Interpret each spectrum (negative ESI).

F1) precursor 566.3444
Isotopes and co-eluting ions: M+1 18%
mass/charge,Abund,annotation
76.0436,0.089,
140.0413,0.071,
201.2180,0.106,
204.0720,0.093,
281.2466,1.000,C18H33O2-
380.7897,0.072,
506.3220,0.755,C25H49NO7P- loss of C2H4O2
Call: [M+HCOO]- of LPC 18:1, C26H52NO7P (rule-based lipid annotation). Retention time: 96 s. Collision energy 30.

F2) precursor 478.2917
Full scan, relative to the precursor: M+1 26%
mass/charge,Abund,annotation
78.9573,0.041,
140.0099,0.027,
196.0364,0.106,C5H11NO5P-
196.9670,0.036,
214.0473,0.023,
281.2471,1.000,C18H33O2-
478.2921,0.248,precursor
Call: Lipid: LPE 18:1 (C23H46NO7P, [M-H]-). Retention time: 97 s. Collision energy 30.

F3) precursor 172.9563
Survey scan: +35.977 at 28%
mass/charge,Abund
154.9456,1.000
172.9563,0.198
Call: Composition C7H3Cl2O-; not identified further. Possibly formed in the source. Retention time: 97 s. Collision energy 30.

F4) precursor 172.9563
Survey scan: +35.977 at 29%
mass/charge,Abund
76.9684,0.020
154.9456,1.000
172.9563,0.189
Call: Composition C7H3Cl2O-; not identified further. Possibly formed in the source. Retention time: 100 s. Collision energy 30.

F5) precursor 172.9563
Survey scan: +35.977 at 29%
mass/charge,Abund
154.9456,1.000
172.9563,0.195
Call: Composition C7H3Cl2O-; not identified further. Possibly formed in the source. Retention time: 102 s. Collision energy 30.

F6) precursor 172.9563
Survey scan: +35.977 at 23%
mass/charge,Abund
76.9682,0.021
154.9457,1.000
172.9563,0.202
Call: Composition C7H3Cl2O-; not identified further. Possibly formed in the source. Retention time: 107 s. Collision energy 30.

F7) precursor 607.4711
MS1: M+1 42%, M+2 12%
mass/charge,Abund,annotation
259.2417,0.088,C19H31-
303.2316,1.000,C20H31O2-
Call: Composition C40H63O4-; not identified further. Class: Fatty Acyls. Retention time: 110 s. Collision energy 30.

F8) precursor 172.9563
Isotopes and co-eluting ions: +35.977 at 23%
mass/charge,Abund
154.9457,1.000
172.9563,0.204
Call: Composition C7H3Cl2O-; not identified further. Possibly formed in the source. Retention time: 110 s. Collision energy 30.

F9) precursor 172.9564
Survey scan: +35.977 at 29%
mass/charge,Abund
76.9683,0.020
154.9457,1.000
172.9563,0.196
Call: Composition C7H3Cl2O-; not identified further. Possibly formed in the source. Retention time: 112 s. Collision energy 30.

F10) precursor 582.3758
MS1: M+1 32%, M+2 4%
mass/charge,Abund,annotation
224.0679,0.100,C7H15NO5P-
283.2629,1.000,C18H35O2-
508.3384,0.477,C25H51NO7P- loss of C3H6O2
Call: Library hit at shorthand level: LPC 18:0 | C26H54NO7P | [M+CH3COO]-. Retention time: 129 s. Collision energy 30.

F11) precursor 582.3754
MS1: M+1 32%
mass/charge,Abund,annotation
78.9575,0.032,
224.0682,0.083,C7H15NO5P-
283.2630,1.000,C18H35O2-
508.3383,0.551,C25H51NO7P- loss of C3H6O2
Call: [M+CH3COO]- of LPC 18:0, C26H54NO7P; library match, given at the level the spectrum supports. Retention time: 134 s. Collision energy 30.

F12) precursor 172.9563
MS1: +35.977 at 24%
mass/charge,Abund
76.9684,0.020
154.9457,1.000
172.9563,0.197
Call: Composition C7H3Cl2O-; not identified further. Possibly formed in the source. Retention time: 134 s. Collision energy 30.

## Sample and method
Source: Homo sapiens
Instrument: Thermo Q Exactive Plus Orbitrap
Study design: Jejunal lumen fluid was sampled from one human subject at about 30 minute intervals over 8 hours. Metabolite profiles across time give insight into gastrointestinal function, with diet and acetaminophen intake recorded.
Material: jejunum lumen supernatant
Time: time point 17
Method: CSH, negative mode
Sample: factor: Time point 17
Project: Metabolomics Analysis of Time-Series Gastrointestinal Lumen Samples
